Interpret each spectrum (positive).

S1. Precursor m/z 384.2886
peaks = [(384.2888,24,"C25H38NO2+ (precursor)"),(366.2785,2),(341.2820,12,"C24H37O+"),(340.2991,7,"C24H38N+"),(271.2051,6,"C19H27O+"),(221.1725,9),(220.1691,100,"C14H22NO+"),(203.1427,9,"C14H19O+"),(189.1633,3),(169.1008,3),(145.1010,2),(138.0911,2),(133.1009,3),(133.0645,6,"C9H9O+"),(123.1166,6,"C9H15+"),(119.0853,4,"C9H11+"),(86.0962,4,"C5H12N+"),(81.0697,4,"C6H9+")]
ID: Ion formula probably C25H38NO2+. Confidence 0.88. Observed at 7.9 min.

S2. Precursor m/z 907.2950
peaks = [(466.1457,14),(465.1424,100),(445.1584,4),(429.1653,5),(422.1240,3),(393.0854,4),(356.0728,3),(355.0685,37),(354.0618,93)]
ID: Not annotated. Observed at 8.0 min.

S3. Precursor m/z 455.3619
peaks = [(411.3075,20),(410.3041,100,"C27H40NO2+"),(393.2968,5),(392.2936,22,"C27H38NO+"),(382.3087,3),(314.2106,3),(300.1953,4,"C19H26NO2+"),(293.2252,3),(288.1954,2),(220.1691,8,"C14H22NO+"),(207.1570,4),(206.1535,44,"C13H20NO+"),(187.1477,5,"C14H19+"),(177.1632,2),(173.1321,2),(81.0697,11,"C6H9+"),(72.0807,7,"C4H10N+")]
ID: Likely formula C29H46N2O2 ([M+H]+, ion C29H47N2O2+). Confidence 0.95. Observed at 8.1 min.
Possible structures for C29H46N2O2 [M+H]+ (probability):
- CC(C)C1CN(C2=CCC3(C)C(CCC4C3CCC3(C)C4CCC3C(C)N(C)C)C2=O)C1=O, p=23%
- something else, p=77%

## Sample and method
Sample origin: Alternaria
Mass spectrometer: Q Exactive
Material: fungal culture extract
Extract: ethyl acetate
Method: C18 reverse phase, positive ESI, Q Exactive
Time: 3 weeks
Study: Chemical and Genetic Fungal Diversity
